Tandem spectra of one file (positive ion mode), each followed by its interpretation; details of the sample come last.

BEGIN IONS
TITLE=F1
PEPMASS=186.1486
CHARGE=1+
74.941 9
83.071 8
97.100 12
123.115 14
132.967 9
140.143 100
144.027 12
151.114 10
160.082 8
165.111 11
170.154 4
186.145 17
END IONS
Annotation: C10H20NO2+; most likely C10H19NO2 as [M+H]+. No structure assigned. Likely class: Carboxylic acids and derivatives. (p = 0.91). Eluted at 2.7 min.
Peak assignments: m/z 140.143 C9H18N+ loss of CH2O2

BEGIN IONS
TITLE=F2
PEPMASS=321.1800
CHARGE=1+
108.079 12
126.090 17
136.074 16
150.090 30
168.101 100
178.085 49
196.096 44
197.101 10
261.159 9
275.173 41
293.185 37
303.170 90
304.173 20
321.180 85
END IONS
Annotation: C17H25N2O4+; most likely C17H24N2O4 as [M+H]+. No structure assigned. (p = 0.90). Eluted at 2.8 min.
Peak assignments: m/z 321.180 C17H25N2O4+ (precursor); m/z 303.170 C17H23N2O3+ loss of H2O; m/z 293.185 C16H25N2O3+ loss of CO; m/z 275.173 C16H23N2O2+ loss of CH2O2; m/z 261.159 C15H21N2O2+ loss of C2H4O2; m/z 196.096 C10H14NO3+; m/z 178.085 C10H12NO2+; m/z 168.101 C9H14NO2+; m/z 126.090 C7H12NO+

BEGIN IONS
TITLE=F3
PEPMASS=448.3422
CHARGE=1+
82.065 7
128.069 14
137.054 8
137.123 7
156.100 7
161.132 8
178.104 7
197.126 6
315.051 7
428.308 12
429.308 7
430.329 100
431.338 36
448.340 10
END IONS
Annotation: Composition C27H46NO4+; not identified further. Likely class: Steroids and steroid derivatives. (p = 0.98). Eluted at 2.9 min.
Peak assignments: m/z 448.340 C27H46NO4+ (precursor); m/z 431.338 C27H45NO3+•; m/z 430.329 C27H44NO3+ loss of H2O; m/z 161.132 C12H17+; m/z 128.069 C6H10NO2+; m/z 82.065 C5H8N+

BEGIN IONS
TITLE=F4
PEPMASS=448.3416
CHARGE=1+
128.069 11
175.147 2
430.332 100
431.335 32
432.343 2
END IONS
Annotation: Composition C27H46NO4+; not identified further. Likely class: Steroids and steroid derivatives. (p = 1.00). Eluted at 2.9 min.
Peak assignments: m/z 430.332 C27H44NO3+ loss of H2O

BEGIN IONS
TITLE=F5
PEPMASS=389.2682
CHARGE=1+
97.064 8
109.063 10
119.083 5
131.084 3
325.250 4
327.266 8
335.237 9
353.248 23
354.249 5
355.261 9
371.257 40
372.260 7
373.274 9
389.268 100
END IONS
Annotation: Composition C24H37O4+; not identified further. Likely class: Steroids and steroid derivatives. (p = 0.99). Eluted at 3.8 min.
Peak assignments: m/z 389.268 C24H37O4+ (precursor); m/z 371.257 C24H35O3+ loss of H2O; m/z 353.248 C24H33O2+ loss of 2 H2O; m/z 335.237 C24H31O+ loss of 3 H2O; m/z 327.266 C23H35O+ loss of CH2O3; m/z 325.250 C23H33O+ loss of CH2O2 + H2O; m/z 109.063 C7H9O+; m/z 97.064 C6H9O+

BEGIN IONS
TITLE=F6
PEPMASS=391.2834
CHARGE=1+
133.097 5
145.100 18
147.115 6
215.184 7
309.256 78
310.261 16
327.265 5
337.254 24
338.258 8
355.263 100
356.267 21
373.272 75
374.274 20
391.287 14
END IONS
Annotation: Neutral formula C24H38O4 ([M+H]+); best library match 12-Ketolithocholic acid, SMILES CC(CCC(=O)O)C1CCC2C3CCC4CC(O)CCC4(C)C3CC(=O)C12C. Belongs to Lipids and lipid-like molecules / Steroids and steroid derivatives. Eluted at 3.9 min.
Peak assignments: m/z 391.287 C24H39O4+ (precursor); m/z 373.272 C24H37O3+ loss of H2O; m/z 355.263 C24H35O2+ loss of 2 H2O; m/z 337.254 C24H33O+ loss of 3 H2O; m/z 327.265 C23H35O+ loss of CH2O2 + H2O; m/z 309.256 C23H33+ loss of CH6O4; m/z 145.100 C11H13+

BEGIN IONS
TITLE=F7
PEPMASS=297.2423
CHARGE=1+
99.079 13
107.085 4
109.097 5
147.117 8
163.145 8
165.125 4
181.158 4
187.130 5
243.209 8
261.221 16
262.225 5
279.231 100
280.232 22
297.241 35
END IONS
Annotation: C18H33O3+; most likely C18H32O3 as [M+H]+. No structure assigned. Likely class: Fatty Acyls. (p = 0.92). Eluted at 4.1 min.
Peak assignments: m/z 297.241 C18H33O3+ (precursor); m/z 279.231 C18H31O2+ loss of H2O; m/z 261.221 C18H29O+ loss of 2 H2O; m/z 243.209 C18H27+ loss of 3 H2O; m/z 181.158 C12H21O+; m/z 147.117 C11H15+; m/z 99.079 C6H11O+

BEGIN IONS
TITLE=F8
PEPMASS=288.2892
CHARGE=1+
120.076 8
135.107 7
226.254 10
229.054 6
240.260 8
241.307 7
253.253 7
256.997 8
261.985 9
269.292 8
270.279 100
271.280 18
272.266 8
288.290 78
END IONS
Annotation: Composition C17H38NO2+; not identified further. (p = 0.94). Eluted at 4.2 min.
Peak assignments: m/z 288.290 C17H38NO2+ (precursor); m/z 270.279 C17H36NO+ loss of H2O; m/z 253.253 C17H33O+ loss of H2O + NH3

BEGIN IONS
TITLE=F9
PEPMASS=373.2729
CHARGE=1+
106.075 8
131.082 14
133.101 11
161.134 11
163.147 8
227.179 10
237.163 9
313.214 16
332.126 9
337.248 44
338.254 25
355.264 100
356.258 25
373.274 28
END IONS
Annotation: Composition C24H37O3+; not identified further. Likely class: Steroids and steroid derivatives. May be an in-source fragment. (p = 0.99). Eluted at 4.3 min.
Peak assignments: m/z 373.274 C24H37O3+ (precursor); m/z 355.264 C24H35O2+ loss of H2O; m/z 313.214 C21H29O2+ loss of C3H8O; m/z 227.179 C17H23+; m/z 163.147 C12H19+; m/z 133.101 C10H13+

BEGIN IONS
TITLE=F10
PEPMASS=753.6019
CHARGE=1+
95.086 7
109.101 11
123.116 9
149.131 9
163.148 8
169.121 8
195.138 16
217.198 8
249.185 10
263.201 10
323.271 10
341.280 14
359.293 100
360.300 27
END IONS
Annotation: Composition C48H81O6+; not identified further. Likely class: Steroids and steroid derivatives. (p = 1.00). Eluted at 5.2 min.
Peak assignments: m/z 360.300 C24H40O2+•; m/z 359.293 C24H39O2+; m/z 341.280 C24H37O+; m/z 323.271 C24H35+; m/z 263.201 C17H27O2+; m/z 249.185 C16H25O2+; m/z 195.138 C12H19O2+; m/z 169.121 C10H17O2+; m/z 163.148 C12H19+; m/z 149.131 C11H17+; m/z 123.116 C9H15+; m/z 109.101 C8H13+; m/z 95.086 C7H11+

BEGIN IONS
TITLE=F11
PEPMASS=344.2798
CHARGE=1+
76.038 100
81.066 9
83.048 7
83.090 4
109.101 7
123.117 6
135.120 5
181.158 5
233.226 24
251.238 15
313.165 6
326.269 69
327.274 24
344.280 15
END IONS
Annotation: C19H37NO4, [M+H]+: 2-(3-hydroxyheptadecanamido)acetic acid or an isomer (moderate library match). CCCCCCCCCCCCCCC(O)CC(=O)NCC(=O)O Branching and double-bond position are not determined by this spectrum. Compound class: Organic acids and derivatives > Carboxylic acids and derivatives. Eluted at 5.3 min.
Peak assignments: m/z 344.280 C19H38NO4+ (precursor); m/z 326.269 C19H36NO3+ loss of H2O; m/z 233.226 C17H29+; m/z 123.117 C9H15+; m/z 109.101 C8H13+; m/z 76.038 C2H6NO2+

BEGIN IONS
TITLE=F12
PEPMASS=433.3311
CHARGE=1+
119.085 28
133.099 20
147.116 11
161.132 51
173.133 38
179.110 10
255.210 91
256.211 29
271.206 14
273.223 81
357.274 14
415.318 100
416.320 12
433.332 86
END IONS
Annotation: Composition C27H45O4+; not identified further. (p = 0.99). Eluted at 5.3 min.
Peak assignments: m/z 433.332 C27H45O4+ (precursor); m/z 415.318 C27H43O3+ loss of H2O; m/z 271.206 C19H27O+; m/z 255.210 C19H27+; m/z 173.133 C13H17+; m/z 161.132 C12H17+; m/z 147.116 C11H15+; m/z 119.085 C9H11+
Possible structures for C27H44O4 [M+H]+ (probability): CC1COC(C2(O)OC3CC4C5CCC6CC(O)CCC6(C)C5CCC4(C)C3C2C)C1: 16%; CC1COC2(OC3CC4C5CCC6CC(O)CCC6(C)C5CCC4(C)C3C2C)C1CO: 7%; CC1C2C(CC3C4CCC5CC(O)CCC5(C)C4C(O)CC32C)OC12CCC(C)(C)O2: 5%; CC1COC2(OC3CC4C5CCC6CC(O)CCC6(C)C5CCC4(C)C3C2C)C(O)C1: 4%; Barbourgenin, CC1C2C(CC3C4CCC5CC(O)CCC5(C)C4CCC32C)OC12CCC(CO)CO2: 4%; none of these: 64%

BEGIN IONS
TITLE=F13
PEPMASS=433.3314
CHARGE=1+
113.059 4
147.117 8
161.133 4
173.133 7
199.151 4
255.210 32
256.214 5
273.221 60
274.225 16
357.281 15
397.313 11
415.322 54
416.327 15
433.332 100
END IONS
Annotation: C27H45O4+; most likely C27H44O4 as [M+H]+. No structure assigned. (p = 0.94). Eluted at 5.4 min.
Peak assignments: m/z 433.332 C27H45O4+ (precursor); m/z 415.322 C27H43O3+ loss of H2O; m/z 273.221 C19H29O+; m/z 255.210 C19H27+; m/z 147.117 C11H15+; m/z 113.059 C6H9O2+

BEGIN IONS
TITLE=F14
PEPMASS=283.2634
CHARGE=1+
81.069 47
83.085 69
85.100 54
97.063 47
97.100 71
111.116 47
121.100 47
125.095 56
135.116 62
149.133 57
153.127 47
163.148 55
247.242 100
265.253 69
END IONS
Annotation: Composition C18H35O2+; not identified further. (p = 1.00). Eluted at 5.5 min.
Peak assignments: m/z 265.253 C18H33O+ loss of H2O; m/z 247.242 C18H31+ loss of 2 H2O; m/z 153.127 C10H17O+; m/z 149.133 C11H17+; m/z 135.116 C10H15+; m/z 125.095 C8H13O+; m/z 121.100 C9H13+; m/z 111.116 C8H15+; m/z 97.100 C7H13+; m/z 83.085 C6H11+; m/z 81.069 C6H9+

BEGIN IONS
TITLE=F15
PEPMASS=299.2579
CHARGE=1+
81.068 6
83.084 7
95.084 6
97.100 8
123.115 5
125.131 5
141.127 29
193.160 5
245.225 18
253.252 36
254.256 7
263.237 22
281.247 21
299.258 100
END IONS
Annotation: Composition C18H35O3+; not identified further. Likely class: Fatty Acyls. (p = 1.00). Eluted at 5.7 min.
Peak assignments: m/z 299.258 C18H35O3+ (precursor); m/z 281.247 C18H33O2+ loss of H2O; m/z 263.237 C18H31O+ loss of 2 H2O; m/z 253.252 C17H33O+ loss of CH2O2; m/z 245.225 C18H29+ loss of 3 H2O; m/z 141.127 C9H17O+; m/z 125.131 C9H17+; m/z 97.100 C7H13+; m/z 95.084 C7H11+

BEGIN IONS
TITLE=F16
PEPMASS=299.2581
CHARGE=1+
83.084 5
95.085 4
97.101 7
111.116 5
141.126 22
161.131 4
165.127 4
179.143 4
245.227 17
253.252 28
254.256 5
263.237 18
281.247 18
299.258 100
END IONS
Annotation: Composition C18H35O3+; not identified further. Likely class: Fatty Acyls. (p = 1.00). Eluted at 5.7 min.
Peak assignments: m/z 299.258 C18H35O3+ (precursor); m/z 281.247 C18H33O2+ loss of H2O; m/z 263.237 C18H31O+ loss of 2 H2O; m/z 253.252 C17H33O+ loss of CH2O2; m/z 245.227 C18H29+ loss of 3 H2O; m/z 161.131 C12H17+; m/z 141.126 C9H17O+; m/z 111.116 C8H15+; m/z 97.101 C7H13+; m/z 95.085 C7H11+; m/z 83.084 C6H11+

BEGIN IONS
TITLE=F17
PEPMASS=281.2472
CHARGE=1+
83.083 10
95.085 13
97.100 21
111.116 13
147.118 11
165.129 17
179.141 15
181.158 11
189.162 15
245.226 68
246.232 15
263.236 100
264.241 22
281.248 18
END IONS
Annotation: Composition C18H33O2+; not identified further. Likely class: Fatty Acyls. (p = 1.00). Eluted at 6.5 min.
Peak assignments: m/z 281.248 C18H33O2+ (precursor); m/z 263.236 C18H31O+ loss of H2O; m/z 246.232 C18H30+•; m/z 245.226 C18H29+ loss of 2 H2O; m/z 181.158 C12H21O+; m/z 179.141 C12H19O+; m/z 111.116 C8H15+; m/z 97.100 C7H13+; m/z 95.085 C7H11+

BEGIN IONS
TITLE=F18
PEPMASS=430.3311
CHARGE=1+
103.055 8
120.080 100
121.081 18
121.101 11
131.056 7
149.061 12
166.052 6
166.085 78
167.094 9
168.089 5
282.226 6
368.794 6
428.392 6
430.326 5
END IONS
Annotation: C27H44NO3+; most likely C27H43NO3 as [M+H]+. No structure assigned. Likely class: Carboxylic acids and derivatives. (p = 0.97). Eluted at 7.0 min.
Peak assignments: m/z 430.326 C27H44NO3+ (precursor); m/z 166.085 C9H12NO2+; m/z 121.101 C9H13+; m/z 120.080 C8H10N+

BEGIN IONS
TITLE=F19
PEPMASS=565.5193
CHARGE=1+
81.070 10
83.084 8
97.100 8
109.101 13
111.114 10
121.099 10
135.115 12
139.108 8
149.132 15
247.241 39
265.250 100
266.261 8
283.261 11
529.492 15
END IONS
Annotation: Composition C36H69O4+; not identified further. Likely class: Fatty Acyls. (p = 1.00). Eluted at 7.0 min.
Peak assignments: m/z 283.261 C18H35O2+; m/z 265.250 C18H33O+; m/z 247.241 C18H31+; m/z 149.132 C11H17+; m/z 135.115 C10H15+; m/z 109.101 C8H13+; m/z 81.070 C6H9+

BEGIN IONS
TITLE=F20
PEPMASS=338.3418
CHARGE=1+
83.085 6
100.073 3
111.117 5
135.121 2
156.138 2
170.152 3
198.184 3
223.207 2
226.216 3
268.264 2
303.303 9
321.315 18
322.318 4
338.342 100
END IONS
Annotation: C22H44NO+; most likely C22H43NO as [M+H]+. No structure assigned. Likely class: Fatty Acyls. (p = 0.95). Eluted at 7.9 min.
Peak assignments: m/z 338.342 C22H44NO+ (precursor); m/z 321.315 C22H41O+ loss of NH3; m/z 303.303 C22H39+ loss of H2O + NH3; m/z 268.264 C17H34NO+ loss of C5H10; m/z 226.216 C14H28NO+; m/z 198.184 C12H24NO+; m/z 156.138 C9H18NO+; m/z 111.117 C8H15+; m/z 83.085 C6H11+

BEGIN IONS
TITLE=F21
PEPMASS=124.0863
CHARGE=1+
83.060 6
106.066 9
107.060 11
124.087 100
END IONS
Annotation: Composition C6H10N3+; not identified further. Likely class: Diazines. (p = 1.00). Eluted at 8.3 min.
Peak assignments: m/z 124.087 C6H10N3+ (precursor); m/z 107.060 C6H7N2+ loss of NH3; m/z 83.060 C4H7N2+ loss of C2H3N

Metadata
Sample origin: Homo sapiens
MS platform: maXis
Study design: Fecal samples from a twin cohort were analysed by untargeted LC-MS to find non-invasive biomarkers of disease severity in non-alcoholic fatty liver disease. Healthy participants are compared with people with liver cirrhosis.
Clinical group: liver cirrhosis
Method: reverse phase C18, ESI positive, maXis II
Extract: methanol-water (1:1)
Material: feces
Data set: twin study
Keywords: fecal, NAFLD, twins
